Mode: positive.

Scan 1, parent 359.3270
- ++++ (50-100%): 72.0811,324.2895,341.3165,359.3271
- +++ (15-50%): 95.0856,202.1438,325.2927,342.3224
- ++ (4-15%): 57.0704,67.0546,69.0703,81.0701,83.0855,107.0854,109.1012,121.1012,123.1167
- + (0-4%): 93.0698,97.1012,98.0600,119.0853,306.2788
C20H43N2O3+; most likely C20H42N2O3 as [M+H]+. No structure assigned. RT = 241 s.
Ranked candidates for C20H42N2O3 [M+H]+: 9% NCCCCNC(=O)CCCCCCCCC(O)CCCCCCO (in silico) | 7% NCCCCNC(=O)CCCCCCCC(O)CCCCCCCO (in silico) | 84% none of these
Peak formulas, by exact mass: 359.3271 = C20H43N2O3+ precursor | 341.3165 = C20H41N2O2+ (H2O lost) | 324.2895 = C20H38NO2+ (H2O + NH3 lost) | 202.1438 = C10H20NO3+ | 123.1167 = C9H15+ | 121.1012 = C9H13+ | 109.1012 = C8H13+ | 107.0854 = C8H11+ | 95.0856 = C7H11+ | 83.0855 = C6H11+ | 81.0701 = C6H9+ | 72.0811 = C4H10N+ | 69.0703 = C5H9+ | 67.0546 = C5H7+ | 57.0704 = C4H9+

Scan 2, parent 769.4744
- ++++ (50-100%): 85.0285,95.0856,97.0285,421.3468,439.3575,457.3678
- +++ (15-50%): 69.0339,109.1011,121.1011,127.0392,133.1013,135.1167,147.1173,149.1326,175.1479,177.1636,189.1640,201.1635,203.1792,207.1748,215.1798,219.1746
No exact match. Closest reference: Cauloside C, CC1(C)CCC2(C(=O)O)CCC3(C)C(=CCC4C5(C)CCC(OC6OCC(O)C(O)C6OC6OC(CO)C(O)C(O)C6O)C(C)(CO)C5CCC43C)C2C1 ([M+H]+ 767.4576), shifted by +2.0157 (+H2). Ion C41H69O13+, neutral C41H68O13. The formula is firmer than the structure. RT = 249 s.
Peak formulas, by exact mass: 457.3678 = C30H49O3+ | 439.3575 = C30H47O2+ | 219.1746 = C15H23O+ | 215.1798 = C16H23+ | 207.1748 = C14H23O+ | 203.1792 = C15H23+ | 201.1635 = C15H21+ | 189.1640 = C14H21+ | 177.1636 = C13H21+ | 175.1479 = C13H19+ | 149.1326 = C11H17+ | 147.1173 = C11H15+ | 135.1167 = C10H15+ | 133.1013 = C10H13+ | 127.0392 = C6H7O3+ | 121.1011 = C9H13+ | 109.1011 = C8H13+ | 97.0285 = C5H5O2+ | 95.0856 = C7H11+ | 85.0285 = C4H5O2+

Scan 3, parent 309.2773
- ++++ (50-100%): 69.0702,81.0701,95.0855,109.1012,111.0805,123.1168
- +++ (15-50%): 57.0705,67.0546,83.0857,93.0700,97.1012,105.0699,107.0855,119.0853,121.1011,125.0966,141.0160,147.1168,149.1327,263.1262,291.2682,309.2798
Composition C20H37O2+; not identified further. RT = 248 s.
Peak formulas, by exact mass: 309.2798 = C20H37O2+ precursor | 291.2682 = C20H35O+ (H2O lost) | 149.1327 = C11H17+ | 147.1168 = C11H15+ | 125.0966 = C8H13O+ | 123.1168 = C9H15+ | 121.1011 = C9H13+ | 119.0853 = C9H11+ | 111.0805 = C7H11O+ | 109.1012 = C8H13+ | 107.0855 = C8H11+ | 105.0699 = C8H9+ | 97.1012 = C7H13+ | 95.0855 = C7H11+ | 93.0700 = C7H9+ | 83.0857 = C6H11+ | 81.0701 = C6H9+ | 69.0702 = C5H9+ | 67.0546 = C5H7+ | 57.0705 = C4H9+

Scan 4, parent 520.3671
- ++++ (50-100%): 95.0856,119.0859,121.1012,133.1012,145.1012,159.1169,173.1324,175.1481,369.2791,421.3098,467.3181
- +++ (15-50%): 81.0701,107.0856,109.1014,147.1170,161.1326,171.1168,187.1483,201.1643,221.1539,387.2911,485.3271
Composition C30H50NO6+; not identified further. Class: Prenol lipids. RT = 240 s.
Peak formulas, by exact mass: 485.3271 = C30H45O5+ (H2O + NH3 lost) | 467.3181 = C30H43O4+ (2 H2O + NH3 lost) | 421.3098 = C29H41O2+ (CH9NO4 lost) | 387.2911 = C25H39O3+ | 369.2791 = C25H37O2+ | 221.1539 = C14H21O2+ | 201.1643 = C15H21+ | 187.1483 = C14H19+ | 175.1481 = C13H19+ | 173.1324 = C13H17+ | 171.1168 = C13H15+ | 161.1326 = C12H17+ | 159.1169 = C12H15+ | 147.1170 = C11H15+ | 145.1012 = C11H13+ | 133.1012 = C10H13+ | 121.1012 = C9H13+ | 119.0859 = C9H11+ | 109.1014 = C8H13+ | 107.0856 = C8H11+ | 95.0856 = C7H11+ | 81.0701 = C6H9+

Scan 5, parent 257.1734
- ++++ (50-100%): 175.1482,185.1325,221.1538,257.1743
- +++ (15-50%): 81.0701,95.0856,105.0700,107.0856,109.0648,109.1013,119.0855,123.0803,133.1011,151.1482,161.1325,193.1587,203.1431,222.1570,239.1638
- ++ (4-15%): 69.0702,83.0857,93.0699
Composition C14H25O4+; not identified further. RT = 219 s.
Peak formulas, by exact mass: 257.1743 = C14H25O4+ precursor | 239.1638 = C14H23O3+ (H2O lost) | 221.1538 = C14H21O2+ (2 H2O lost) | 203.1431 = C14H19O+ (3 H2O lost) | 193.1587 = C13H21O+ (CH2O2 + H2O lost) | 185.1325 = C14H17+ (H8O4 lost) | 175.1482 = C13H19+ (CH6O4 lost) | 161.1325 = C12H17+ (C2H8O4 lost) | 151.1482 = C11H19+ | 133.1011 = C10H13+ | 123.0803 = C8H11O+ | 119.0855 = C9H11+ | 109.1013 = C8H13+ | 109.0648 = C7H9O+ | 107.0856 = C8H11+ | 105.0700 = C8H9+ | 95.0856 = C7H11+ | 93.0699 = C7H9+ | 83.0857 = C6H11+ | 81.0701 = C6H9+ | 69.0702 = C5H9+

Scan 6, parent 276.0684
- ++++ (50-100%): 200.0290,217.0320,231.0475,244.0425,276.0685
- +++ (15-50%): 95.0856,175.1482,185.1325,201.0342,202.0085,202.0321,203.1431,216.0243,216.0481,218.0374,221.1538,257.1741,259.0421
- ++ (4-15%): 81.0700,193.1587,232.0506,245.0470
Composition C14H14NO3S+; not identified further. RT = 217 s.
Peak formulas, by exact mass: 276.0685 = C14H14NO3S+ precursor | 259.0421 = C14H11O3S+ (NH3 lost) | 244.0425 = C13H10NO2S+ (CH4O lost) | 231.0475 = C13H11O2S+ (CH3NO lost) | 217.0320 = C12H9O2S+ (C2H5NO lost) | 216.0481 = C12H10NOS+ (C2H4O2 lost) | 216.0243 = C12H8O2S+• | 202.0321 = C11H8NOS+ (C3H6O2 lost) | 202.0085 = C11H6O2S+• | 200.0290 = C12H8OS+• | 81.0700 = C6H9+

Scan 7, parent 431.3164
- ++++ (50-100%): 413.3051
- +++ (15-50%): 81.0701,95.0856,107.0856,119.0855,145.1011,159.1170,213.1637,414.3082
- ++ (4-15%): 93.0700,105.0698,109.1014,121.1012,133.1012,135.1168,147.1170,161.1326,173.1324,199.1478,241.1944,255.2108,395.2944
CC(CCCC(CO)C(=O)O)C1CCC2C3C(O)CC4CC(O)CCC4(C)C3CC(O)C12C or a close isomer (C27H46O6, [M+H-2H2O]+). RT = 231 s.
Ranked candidates for C27H46O6 [M+H-2H2O]+: 32% CC(CCCC(CO)C(=O)O)C1CCC2C3C(O)CC4CC(O)CCC4(C)C3CC(O)C12C | 7% CC(CCC(O)C(C)C(=O)O)C1CCC2C3C(O)CC4CC(O)CCC4(C)C3CC(O)C12C | 4% CC(CC(O)CC(C)C1CCC2C3C(O)CC4CC(O)CCC4(C)C3CC(O)C12C)C(=O)O | 57% none of these
Peak formulas, by exact mass: 413.3051 = C27H41O3+ (H2O lost) | 395.2944 = C27H39O2+ (2 H2O lost) | 255.2108 = C19H27+ | 241.1944 = C18H25+ | 213.1637 = C16H21+ | 199.1478 = C15H19+ | 173.1324 = C13H17+ | 161.1326 = C12H17+ | 159.1170 = C12H15+ | 147.1170 = C11H15+ | 145.1011 = C11H13+ | 135.1168 = C10H15+ | 133.1012 = C10H13+ | 121.1012 = C9H13+ | 119.0855 = C9H11+ | 109.1014 = C8H13+ | 107.0856 = C8H11+ | 105.0698 = C8H9+ | 95.0856 = C7H11+ | 93.0700 = C7H9+ | 81.0701 = C6H9+

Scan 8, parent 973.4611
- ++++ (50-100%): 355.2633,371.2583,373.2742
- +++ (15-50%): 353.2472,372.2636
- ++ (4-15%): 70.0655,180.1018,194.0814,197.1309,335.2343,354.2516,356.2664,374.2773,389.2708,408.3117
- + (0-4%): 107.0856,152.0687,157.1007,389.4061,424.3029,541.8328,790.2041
Unknown. RT = 218 s

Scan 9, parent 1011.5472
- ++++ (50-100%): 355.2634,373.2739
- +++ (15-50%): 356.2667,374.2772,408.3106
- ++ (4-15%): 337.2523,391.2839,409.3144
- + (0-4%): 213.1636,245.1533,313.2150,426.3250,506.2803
Not annotated. RT = 222 s

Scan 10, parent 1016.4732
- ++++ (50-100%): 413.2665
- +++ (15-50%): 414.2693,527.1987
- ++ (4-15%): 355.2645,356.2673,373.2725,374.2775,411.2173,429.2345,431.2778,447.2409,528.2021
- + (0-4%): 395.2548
No annotation. RT = 224 s

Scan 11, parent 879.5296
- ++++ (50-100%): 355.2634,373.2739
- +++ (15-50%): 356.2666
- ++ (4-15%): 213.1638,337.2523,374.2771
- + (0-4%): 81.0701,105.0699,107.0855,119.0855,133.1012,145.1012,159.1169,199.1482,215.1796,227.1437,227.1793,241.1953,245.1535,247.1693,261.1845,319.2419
No annotation. RT = 221 s

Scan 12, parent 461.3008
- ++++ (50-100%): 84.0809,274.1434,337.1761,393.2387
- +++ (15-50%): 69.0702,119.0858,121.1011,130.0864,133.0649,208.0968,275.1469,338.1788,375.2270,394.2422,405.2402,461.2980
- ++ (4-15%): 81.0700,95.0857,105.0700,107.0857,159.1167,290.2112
Composition C26H41N2O5+; not identified further. RT = 245 s.
Peak formulas, by exact mass: 461.2980 = C26H41N2O5+ precursor | 405.2402 = C22H33N2O5+ (C4H8 lost) | 393.2387 = C21H33N2O5+ (C5H8 lost) | 375.2270 = C21H31N2O4+ (C5H10O lost) | 337.1761 = C17H25N2O5+ | 290.2112 = C18H28NO2+ | 274.1434 = C16H20NO3+ | 208.0968 = C11H14NO3+ | 159.1167 = C12H15+ | 133.0649 = C9H9O+ | 130.0864 = C6H12NO2+ | 121.1011 = C9H13+ | 119.0858 = C9H11+ | 107.0857 = C8H11+ | 105.0700 = C8H9+ | 95.0857 = C7H11+ | 84.0809 = C5H10N+ | 81.0700 = C6H9+ | 69.0702 = C5H9+

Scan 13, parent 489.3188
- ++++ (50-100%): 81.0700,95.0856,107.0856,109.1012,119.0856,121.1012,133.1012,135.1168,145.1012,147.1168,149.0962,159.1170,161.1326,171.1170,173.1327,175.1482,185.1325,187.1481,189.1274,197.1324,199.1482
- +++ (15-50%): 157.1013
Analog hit: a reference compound | CC1CCC2(C(=O)O)CCC3(C)C(=CCC4C5(C)C(O)C(O)C(O)C(C)(C)C5CCC43C)C2C1(C)O | [M+H]+ | delta -16.0313 | -CH4. Ion C29H45O6+, neutral C29H44O6. Treat the relationship as a lead only. RT = 228 s.
Peak formulas, by exact mass: 199.1482 = C15H19+ | 197.1324 = C15H17+ | 189.1274 = C13H17O+ | 187.1481 = C14H19+ | 185.1325 = C14H17+ | 175.1482 = C13H19+ | 173.1327 = C13H17+ | 171.1170 = C13H15+ | 161.1326 = C12H17+ | 159.1170 = C12H15+ | 157.1013 = C12H13+ | 147.1168 = C11H15+ | 145.1012 = C11H13+ | 135.1168 = C10H15+ | 133.1012 = C10H13+ | 121.1012 = C9H13+ | 119.0856 = C9H11+ | 107.0856 = C8H11+ | 95.0856 = C7H11+

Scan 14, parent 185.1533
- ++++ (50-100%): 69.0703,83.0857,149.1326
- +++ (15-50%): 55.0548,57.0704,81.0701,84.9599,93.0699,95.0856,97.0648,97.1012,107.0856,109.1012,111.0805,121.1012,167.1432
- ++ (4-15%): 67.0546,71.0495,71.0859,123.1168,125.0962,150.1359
Composition C11H21O2+; not identified further. RT = 230 s.
Peak formulas, by exact mass: 167.1432 = C11H19O+ (H2O lost) | 149.1326 = C11H17+ (2 H2O lost) | 125.0962 = C8H13O+ (C3H8O lost) | 123.1168 = C9H15+ (C2H6O2 lost) | 121.1012 = C9H13+ (C2H8O2 lost) | 111.0805 = C7H11O+ (C4H10O lost) | 109.1012 = C8H13+ (C3H8O2 lost) | 107.0856 = C8H11+ (C3H10O2 lost) | 97.1012 = C7H13+ (C4H8O2 lost) | 97.0648 = C6H9O+ (C5H12O lost) | 95.0856 = C7H11+ (C4H10O2 lost) | 93.0699 = C7H9+ (C4H12O2 lost) | 83.0857 = C6H11+ | 81.0701 = C6H9+ | 71.0859 = C5H11+ | 71.0495 = C4H7O+ | 69.0703 = C5H9+ | 67.0546 = C5H7+ | 57.0704 = C4H9+ | 55.0548 = C4H7+

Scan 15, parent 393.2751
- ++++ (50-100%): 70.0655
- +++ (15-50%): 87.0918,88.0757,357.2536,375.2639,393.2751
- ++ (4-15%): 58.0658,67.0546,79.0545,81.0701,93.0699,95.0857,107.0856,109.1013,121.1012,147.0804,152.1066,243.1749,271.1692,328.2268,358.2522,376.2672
Composition C22H37N2O4+; not identified further. RT = 214 s.
Peak formulas, by exact mass: 393.2751 = C22H37N2O4+ precursor | 375.2639 = C22H35N2O3+ (H2O lost) | 357.2536 = C22H33N2O2+ (2 H2O lost) | 328.2268 = C21H30NO2+ (CH7NO2 lost) | 243.1749 = C17H23O+ | 152.1066 = C9H14NO+ | 147.0804 = C10H11O+ | 121.1012 = C9H13+ | 109.1013 = C8H13+ | 107.0856 = C8H11+ | 95.0857 = C7H11+ | 93.0699 = C7H9+ | 88.0757 = C4H10NO+ | 87.0918 = C4H11N2+ | 81.0701 = C6H9+ | 79.0545 = C6H7+ | 70.0655 = C4H8N+ | 67.0546 = C5H7+ | 58.0658 = C3H8N+

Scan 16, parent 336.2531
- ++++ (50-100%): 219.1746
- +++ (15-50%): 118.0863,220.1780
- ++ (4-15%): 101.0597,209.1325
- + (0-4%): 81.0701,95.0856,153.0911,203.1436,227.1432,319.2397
Composition C20H34NO3+; not identified further. RT = 226 s.
Peak formulas, by exact mass: 219.1746 = C15H23O+ | 118.0863 = C5H12NO2+ | 101.0597 = C5H9O2+

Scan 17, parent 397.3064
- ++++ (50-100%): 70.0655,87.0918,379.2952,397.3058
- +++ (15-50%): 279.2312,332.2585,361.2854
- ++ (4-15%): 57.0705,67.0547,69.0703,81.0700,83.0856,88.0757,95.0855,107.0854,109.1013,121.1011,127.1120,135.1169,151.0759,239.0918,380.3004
Tentative composition C22H41N2O4+. RT = 247 s.
Peak formulas, by exact mass: 397.3058 = C22H41N2O4+ precursor | 379.2952 = C22H39N2O3+ (H2O lost) | 361.2854 = C22H37N2O2+ (2 H2O lost) | 332.2585 = C21H34NO2+ (CH7NO2 lost) | 279.2312 = C18H31O2+ | 151.0759 = C9H11O2+ | 135.1169 = C10H15+ | 127.1120 = C8H15O+ | 121.1011 = C9H13+ | 109.1013 = C8H13+ | 107.0854 = C8H11+ | 95.0855 = C7H11+ | 88.0757 = C4H10NO+ | 87.0918 = C4H11N2+ | 83.0856 = C6H11+ | 81.0700 = C6H9+ | 70.0655 = C4H8N+ | 69.0703 = C5H9+ | 67.0547 = C5H7+ | 57.0705 = C4H9+

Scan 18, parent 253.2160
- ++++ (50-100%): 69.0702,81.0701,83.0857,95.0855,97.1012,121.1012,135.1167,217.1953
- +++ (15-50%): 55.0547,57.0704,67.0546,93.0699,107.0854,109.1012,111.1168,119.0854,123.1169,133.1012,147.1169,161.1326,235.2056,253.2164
Composition C16H29O2+; not identified further. RT = 236 s.
Peak formulas, by exact mass: 253.2164 = C16H29O2+ precursor | 235.2056 = C16H27O+ (H2O lost) | 217.1953 = C16H25+ (2 H2O lost) | 135.1167 = C10H15+ | 133.1012 = C10H13+ | 123.1169 = C9H15+ | 121.1012 = C9H13+ | 119.0854 = C9H11+ | 111.1168 = C8H15+ | 109.1012 = C8H13+ | 107.0854 = C8H11+ | 97.1012 = C7H13+ | 95.0855 = C7H11+ | 93.0699 = C7H9+ | 83.0857 = C6H11+ | 81.0701 = C6H9+ | 69.0702 = C5H9+ | 67.0546 = C5H7+ | 57.0704 = C4H9+ | 55.0547 = C4H7+

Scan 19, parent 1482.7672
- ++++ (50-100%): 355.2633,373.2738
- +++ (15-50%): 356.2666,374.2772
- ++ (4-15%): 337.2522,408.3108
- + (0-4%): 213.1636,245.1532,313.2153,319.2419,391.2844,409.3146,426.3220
No annotation. RT = 221 s

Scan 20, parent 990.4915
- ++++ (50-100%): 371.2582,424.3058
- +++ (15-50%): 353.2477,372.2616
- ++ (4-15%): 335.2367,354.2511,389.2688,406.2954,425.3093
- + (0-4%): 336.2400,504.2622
Composition C48H80NO16S2+; not identified further. Class: Steroids and steroid derivatives. This ion alone may not settle the call. RT = 216 s.
Peak formulas, by exact mass: 406.2954 = C24H40NO4+ | 389.2688 = C24H37O4+ | 371.2582 = C24H35O3+ | 353.2477 = C24H33O2+ | 335.2367 = C24H31O+

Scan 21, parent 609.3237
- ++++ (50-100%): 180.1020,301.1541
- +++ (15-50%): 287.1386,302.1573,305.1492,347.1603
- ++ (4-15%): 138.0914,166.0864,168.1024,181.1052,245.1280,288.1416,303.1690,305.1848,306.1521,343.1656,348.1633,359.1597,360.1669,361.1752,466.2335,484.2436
C33H45N4O7+; most likely C33H44N4O7 as [M+H]+. No structure assigned. RT = 237 s.
Ranked candidates for C33H44N4O7 [M+H]+: 12% C=CC1=C(C)C(Cc2[nH]c(Cc3[nH]c(CC4NC(=O)C(C)C4CCO)c(C)c3CCC(=O)O)c(CCC(=O)O)c2C)NC1=O | 88% none of these
Peak formulas, by exact mass: 484.2436 = C26H34N3O6+ | 466.2335 = C26H32N3O5+ | 361.1752 = C19H25N2O5+ | 359.1597 = C19H23N2O5+ | 347.1603 = C18H23N2O5+ | 343.1656 = C19H23N2O4+ | 305.1848 = C17H25N2O3+ | 305.1492 = C16H21N2O4+ | 303.1690 = C17H23N2O3+ | 301.1541 = C17H21N2O3+ | 287.1386 = C16H19N2O3+ | 245.1280 = C14H17N2O2+ | 180.1020 = C10H14NO2+ | 168.1024 = C9H14NO2+ | 166.0864 = C9H12NO2+ | 138.0914 = C8H12NO+

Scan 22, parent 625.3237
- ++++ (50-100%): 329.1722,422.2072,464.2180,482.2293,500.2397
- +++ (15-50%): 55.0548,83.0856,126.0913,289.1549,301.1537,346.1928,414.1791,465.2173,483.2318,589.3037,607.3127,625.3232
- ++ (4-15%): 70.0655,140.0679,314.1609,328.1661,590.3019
C33H45N4O8+; most likely C33H44N4O8 as [M+H]+. No structure assigned. RT = 248 s.
Peak formulas, by exact mass: 625.3232 = C33H45N4O8+ precursor | 607.3127 = C33H43N4O7+ (H2O lost) | 589.3037 = C33H41N4O6+ (2 H2O lost) | 500.2397 = C26H34N3O7+ | 482.2293 = C26H32N3O6+ | 465.2173 = C30H29N2O3+ | 464.2180 = C26H30N3O5+ | 422.2072 = C24H28N3O4+ | 414.1791 = C22H26N2O6+• | 329.1722 = C15H25N2O6+ | 328.1661 = C18H22N3O3+ | 314.1609 = C15H24NO6+ | 301.1537 = C17H21N2O3+ | 289.1549 = C16H21N2O3+ | 126.0913 = C7H12NO+ | 83.0856 = C6H11+ | 70.0655 = C4H8N+ | 55.0548 = C4H7+

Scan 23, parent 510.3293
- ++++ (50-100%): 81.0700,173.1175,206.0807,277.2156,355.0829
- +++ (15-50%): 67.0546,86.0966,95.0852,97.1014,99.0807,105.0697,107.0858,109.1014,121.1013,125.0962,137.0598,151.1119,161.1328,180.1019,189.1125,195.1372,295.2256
Composition C24H48NO10+; not identified further. RT = 205 s.
Peak formulas, by exact mass: 277.2156 = C18H29O2+ | 206.0807 = C11H12NO3+ | 195.1372 = C12H19O2+ | 189.1125 = C9H17O4+ | 180.1019 = C10H14NO2+ | 173.1175 = C9H17O3+ | 161.1328 = C12H17+ | 151.1119 = C10H15O+ | 137.0598 = C8H9O2+ | 125.0962 = C8H13O+ | 121.1013 = C9H13+ | 109.1014 = C8H13+ | 107.0858 = C8H11+ | 105.0697 = C8H9+ | 99.0807 = C6H11O+ | 97.1014 = C7H13+ | 95.0852 = C7H11+ | 81.0700 = C6H9+ | 67.0546 = C5H7+

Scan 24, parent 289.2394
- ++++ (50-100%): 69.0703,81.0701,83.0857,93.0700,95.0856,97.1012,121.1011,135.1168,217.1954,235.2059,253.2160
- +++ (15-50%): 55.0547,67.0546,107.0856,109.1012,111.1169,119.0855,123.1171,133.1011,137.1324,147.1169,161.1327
C16H33O4+; most likely C16H32O4 as [M+H]+. No structure assigned. RT = 237 s.
Peak formulas, by exact mass: 253.2160 = C16H29O2+ (2 H2O lost) | 235.2059 = C16H27O+ (3 H2O lost) | 217.1954 = C16H25+ (H8O4 lost) | 147.1169 = C11H15+ | 137.1324 = C10H17+ | 135.1168 = C10H15+ | 133.1011 = C10H13+ | 123.1171 = C9H15+ | 121.1011 = C9H13+ | 119.0855 = C9H11+ | 111.1169 = C8H15+ | 109.1012 = C8H13+ | 107.0856 = C8H11+ | 97.1012 = C7H13+ | 95.0856 = C7H11+ | 93.0700 = C7H9+ | 83.0857 = C6H11+ | 81.0701 = C6H9+ | 69.0703 = C5H9+ | 67.0546 = C5H7+ | 55.0547 = C4H7+

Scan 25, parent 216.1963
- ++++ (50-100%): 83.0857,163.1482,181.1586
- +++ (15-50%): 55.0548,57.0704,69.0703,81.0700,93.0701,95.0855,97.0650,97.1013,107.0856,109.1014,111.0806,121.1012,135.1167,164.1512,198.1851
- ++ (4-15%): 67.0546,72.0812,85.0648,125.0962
Composition C12H26NO2+; not identified further. Class: Fatty Acyls. RT = 207 s.
Peak formulas, by exact mass: 198.1851 = C12H24NO+ (H2O lost) | 181.1586 = C12H21O+ (H2O + NH3 lost) | 163.1482 = C12H19+ (2 H2O + NH3 lost) | 135.1167 = C10H15+ (C2H11NO2 lost) | 121.1012 = C9H13+ (C3H13NO2 lost) | 111.0806 = C7H11O+ | 109.1014 = C8H13+ | 107.0856 = C8H11+ | 97.1013 = C7H13+ | 97.0650 = C6H9O+ | 95.0855 = C7H11+ | 93.0701 = C7H9+ | 85.0648 = C5H9O+ | 83.0857 = C6H11+ | 81.0700 = C6H9+ | 72.0812 = C4H10N+ | 69.0703 = C5H9+ | 67.0546 = C5H7+ | 57.0704 = C4H9+ | 55.0548 = C4H7+

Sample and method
Organism or sample type: Mus musculus
Mass spectrometer: Q Exactive
Preparation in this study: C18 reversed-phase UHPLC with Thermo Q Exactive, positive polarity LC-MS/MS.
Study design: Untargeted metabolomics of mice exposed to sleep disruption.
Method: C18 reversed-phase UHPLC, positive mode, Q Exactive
Strain: C57BL/6N
Treatment: sleep disruption (group not specified)
Dataset: ONR MouseStudy
Repository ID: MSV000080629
